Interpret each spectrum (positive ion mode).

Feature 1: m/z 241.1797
[79.056 / 25; 81.071 / 100 "C6H9+"; 83.087 / 38; 85.066 / 30; 85.102 / 9 "C6H13+"; 87.046 / 45; 91.055 / 11 "C7H7+"; 93.070 / 52 "C7H9+"; 95.086 / 91 "C7H11+"; 97.066 / 26; 97.102 / 37 "C7H13+"; 99.082 / 18 "C6H11O+"; 105.035 / 27; 107.086 / 44 "C8H11+"; 109.102 / 75 "C8H13+"; 111.082 / 10; 121.103 / 31; 123.119 / 31; 125.097 / 9 "C8H13O+"; 133.103 / 27; 135.117 / 40 "C10H15+"; 142.161 / 20; 149.133 / 46 "C11H17+"; 159.117 / 47 "C12H15+"; 161.134 / 19; 163.041 / 31; 172.098 / 17; 173.103 / 28; 177.130 / 22; 179.146 / 26; 179.181 / 9 "C13H23+"; 187.115 / 21; 189.167 / 20; 205.197 / 11; 223.171 / 14 "C14H23O2+"; 241.178 / 49 "C14H25O3+ precursor"]
Result: Ion formula C14H25O3+; adduct and structure open. It comes off at 5.1 min.

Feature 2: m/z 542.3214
[81.070 / 10 "C6H9+"; 83.086 / 4; 86.097 / 29 "C5H12N+"; 93.071 / 3; 95.086 / 8 "C7H11+"; 104.107 / 17 "C5H14NO+"; 109.101 / 4 "C8H13+"; 121.101 / 2; 123.117 / 2; 133.101 / 2; 146.982 / 100 "C2H5NaO4P+"; 147.985 / 2; 337.274 / 29; 338.277 / 9; 359.256 / 6 "C21H36NaO3+"; 483.248 / 55 "C23H41NaO7P+"; 484.252 / 18; 485.257 / 2; 542.322 / 30 "C26H50NNaO7P+ precursor"]
Result: C26H50NNaO7P+; most likely C26H50NO7P as [M+Na]+. No structure assigned. Likely class: Glycerophospholipids. It comes off at 5.1 min.

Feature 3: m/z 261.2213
[79.055 / 12 "C6H7+"; 81.070 / 26 "C6H9+"; 83.087 / 4; 87.045 / 5; 91.055 / 7 "C7H7+"; 93.070 / 26 "C7H9+"; 95.086 / 21 "C7H11+"; 105.071 / 8; 107.086 / 22 "C8H11+"; 109.102 / 13 "C8H13+"; 119.086 / 10 "C9H11+"; 121.101 / 29 "C9H13+"; 123.118 / 5; 131.087 / 8; 133.066 / 6; 133.101 / 13 "C10H13+"; 135.117 / 29 "C10H15+"; 136.121 / 3; 145.101 / 10 "C11H13+"; 147.119 / 10; 149.132 / 24 "C11H17+"; 155.072 / 6; 158.081 / 22; 159.117 / 9 "C12H15+"; 161.133 / 13 "C12H17+"; 163.148 / 24 "C12H19+"; 172.099 / 4; 173.083 / 5; 173.133 / 11 "C13H17+"; 175.149 / 3 "C13H19+"; 177.164 / 8 "C13H21+"; 187.151 / 7; 201.165 / 2 "C15H21+"; 243.211 / 37 "C18H27+"; 244.214 / 9; 261.221 / 100 "C18H29O+ precursor"]
Result: Ion formula C18H29O+; adduct and structure open. Likely class: Fatty Acyls. It comes off at 5.1 min.

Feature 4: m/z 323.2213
[79.056 / 22; 81.070 / 63 "C6H9+"; 91.055 / 22 "C7H7+"; 93.071 / 39 "C7H9+"; 95.050 / 21 "C6H7O+"; 95.086 / 42 "C7H11+"; 97.065 / 30 "C6H9O+"; 97.103 / 28; 99.082 / 18; 101.061 / 26; 105.070 / 29 "C8H9+"; 107.086 / 37 "C8H11+"; 109.102 / 74 "C8H13+"; 111.044 / 43 "C6H7O2+"; 113.060 / 30 "C6H9O2+"; 119.086 / 28 "C9H11+"; 121.101 / 44 "C9H13+"; 123.081 / 20 "C8H11O+"; 125.098 / 29; 131.087 / 22; 133.066 / 37; 133.101 / 26 "C10H13+"; 135.081 / 20 "C9H11O+"; 137.098 / 20; 139.112 / 24 "C9H15O+"; 145.103 / 23; 147.119 / 19; 149.023 / 31 "C8H5O3+"; 149.096 / 22 "C10H13O+"; 175.114 / 18; 273.185 / 41 "C18H25O2+"; 291.195 / 100 "C18H27O3+"; 292.199 / 28; 305.212 / 28 "C19H29O3+"; 307.226 / 36; 323.220 / 38 "C19H31O4+ precursor"]
Result: Ion formula C19H31O4+; adduct and structure open. It comes off at 5.1 min.

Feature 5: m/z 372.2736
[79.055 / 10 "C6H7+"; 81.071 / 30 "C6H9+"; 83.087 / 13; 93.070 / 28 "C7H9+"; 95.086 / 27 "C7H11+"; 97.065 / 31 "C6H9O+"; 97.103 / 18; 105.071 / 12; 107.086 / 23 "C8H11+"; 109.103 / 16; 111.045 / 19 "C6H7O2+"; 119.086 / 20 "C9H11+"; 121.101 / 42 "C9H13+"; 123.082 / 17; 125.098 / 18; 133.102 / 9 "C10H13+"; 135.082 / 15; 135.118 / 10; 137.096 / 32 "C9H13O+"; 139.112 / 22 "C9H15O+"; 145.103 / 13; 147.119 / 10; 149.096 / 29 "C10H13O+"; 153.093 / 12; 161.098 / 13; 175.114 / 18; 193.126 / 14; 203.131 / 12 "C13H17NO+•"; 263.203 / 8; 273.185 / 40 "C18H25O2+"; 274.191 / 10; 291.195 / 100 "C18H27O3+"; 292.199 / 21; 305.211 / 37 "C19H29O3+"; 306.220 / 11 "C19H30O3+•"; 337.243 / 12]
Result: C20H38NO5+; most likely C20H34O5 as [M+NH4]+. No structure assigned. It comes off at 5.1 min.

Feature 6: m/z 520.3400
[86.097 / 13 "C5H12N+"; 104.107 / 41 "C5H14NO+"; 105.111 / 2; 125.000 / 6 "C2H6O4P+"; 184.073 / 100 "C5H15NO4P+"; 185.077 / 6; 502.329 / 4; 520.340 / 10 "C26H51NO7P+ precursor"]
Result: Fragments are those of a lysophosphatidylcholine. Mass fits LPC 18:2, C26H50NO7P, as [M+H]+. It comes off at 5.1 min.

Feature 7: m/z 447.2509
[79.055 / 11 "C6H7+"; 81.070 / 38 "C6H9+"; 83.086 / 4 "C6H11+"; 91.055 / 7 "C7H7+"; 93.070 / 21 "C7H9+"; 95.086 / 37 "C7H11+"; 97.102 / 3; 105.070 / 6 "C8H9+"; 107.086 / 16 "C8H11+"; 109.102 / 20 "C8H13+"; 113.000 / 52 "CH6O4P+"; 117.070 / 3; 119.086 / 9 "C9H11+"; 121.101 / 17 "C9H13+"; 123.117 / 11 "C9H15+"; 131.086 / 6 "C10H11+"; 133.101 / 9 "C10H13+"; 135.117 / 12 "C10H15+"; 137.132 / 3; 145.101 / 5 "C11H13+"; 147.117 / 7 "C11H15+"; 149.133 / 7 "C11H17+"; 159.117 / 6 "C12H15+"; 161.133 / 7 "C12H17+"; 163.148 / 6 "C12H19+"; 169.026 / 31 "C4H10O5P+"; 173.132 / 6 "C13H17+"; 187.037 / 8 "C4H12O6P+"; 187.148 / 3; 243.211 / 8 "C18H27+"; 261.221 / 17 "C18H29O+"; 262.225 / 4; 317.247 / 5; 335.258 / 100 "C21H35O3+"; 336.261 / 31; 337.268 / 5]
Result: C22H40O7P+; most likely C22H39O7P as [M+H]+. No structure assigned. Likely class: Glycerophospholipids. It comes off at 5.2 min.
Chance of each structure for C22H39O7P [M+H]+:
  11% CCC=CCC=CCC=CCCCCCCCC(=O)OCC(O)COP(=O)(O)OC (in silico)
  4% CCC=CCC=CCC=CCCCCCCCC(=O)OC(CO)COP(=O)(O)OC (in silico)
  85% not listed

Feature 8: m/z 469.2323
[79.055 / 5 "C6H7+"; 81.070 / 15 "C6H9+"; 91.055 / 3; 93.070 / 9 "C7H9+"; 95.086 / 14 "C7H11+"; 105.070 / 2; 107.086 / 6 "C8H11+"; 109.102 / 6 "C8H13+"; 119.086 / 3; 121.101 / 5 "C9H13+"; 123.117 / 2; 133.101 / 3; 134.982 / 100 "CH5NaO4P+"; 135.117 / 3; 209.019 / 2; 335.258 / 32; 336.261 / 10; 357.240 / 13; 358.244 / 4; 469.232 / 36 "C22H39NaO7P+ precursor"]
Result: C22H39NaO7P+; most likely C22H39O7P as [M+Na]+. No structure assigned. It comes off at 5.2 min.

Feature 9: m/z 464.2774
[79.055 / 8 "C6H7+"; 81.070 / 22 "C6H9+"; 83.086 / 3; 91.055 / 4; 93.070 / 12 "C7H9+"; 95.086 / 22 "C7H11+"; 105.070 / 5 "C8H9+"; 107.086 / 10 "C8H11+"; 109.102 / 12 "C8H13+"; 113.000 / 21 "CH6O4P+"; 119.086 / 6 "C9H11+"; 121.101 / 9 "C9H13+"; 123.117 / 4; 131.086 / 3; 133.101 / 4 "C10H13+"; 135.117 / 7 "C10H15+"; 145.101 / 2; 147.117 / 3; 149.133 / 4 "C11H17+"; 159.117 / 3; 161.133 / 2; 169.026 / 22 "C4H10O5P+"; 173.133 / 2; 187.037 / 4 "C4H12O6P+"; 243.211 / 4; 261.221 / 7 "C18H29O+"; 335.258 / 100 "C21H35O3+"; 336.261 / 31; 337.269 / 5]
Result: C22H43NO7P+; most likely C22H39O7P as [M+NH4]+. No structure assigned. It comes off at 5.2 min.
Chance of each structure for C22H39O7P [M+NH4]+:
  16% CCC=CCC=CCC=CCCCCCCCC(=O)OCC(O)COP(=O)(O)OC (in silico)
  3% CCC=CCC=CCC=CCCCCCCCC(=O)OC(CO)COP(=O)(O)OC (in silico)
  81% not listed

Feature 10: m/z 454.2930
[81.071 / 3; 83.086 / 3; 85.102 / 4 "C6H13+"; 95.086 / 6 "C7H11+"; 109.102 / 3; 123.117 / 3; 155.010 / 7 "C3H8O5P+"; 239.237 / 2; 282.279 / 10 "C18H36NO+"; 283.282 / 2; 313.274 / 100 "C19H37O3+"; 314.277 / 26; 315.280 / 3; 393.240 / 4 "C19H38O6P+"; 436.283 / 2]
Result: Lipid: LPE 16:0 (C21H44NO7P, [M+H]+). It comes off at 5.2 min.

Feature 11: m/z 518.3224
[86.097 / 18 "C5H12N+"; 104.107 / 100 "C5H14NO+"; 105.111 / 5; 146.982 / 16 "C2H5NaO4P+"; 184.073 / 32; 313.273 / 9 "C19H37O3+"; 459.248 / 49 "C21H41NaO7P+"; 460.251 / 15; 518.322 / 14 "C24H50NNaO7P+ precursor"]
Result: [M+Na]+ of LPC 16:0, C24H50NO7P; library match, given at the level the spectrum supports. Compound class: lysophosphatidylcholine. It comes off at 5.2 min.

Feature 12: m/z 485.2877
[81.070 / 6; 83.086 / 5; 85.102 / 8; 89.061 / 3; 95.086 / 10; 97.102 / 3; 109.102 / 6 "C8H13+"; 123.117 / 3; 155.011 / 2 "C3H8O5P+"; 239.237 / 3 "C16H31O+"; 257.248 / 3 "C16H33O2+"; 313.274 / 100 "C19H37O3+"; 314.277 / 25; 315.286 / 3]
Result: [M+H]+ of C22H45O9P. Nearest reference: LPG 16:0; the fit is partial. It comes off at 5.2 min.

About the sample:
Organism: Zea mays
Mass spectrometer: Q-Exactive
This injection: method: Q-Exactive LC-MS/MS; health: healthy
Data set: 3D-Maize I
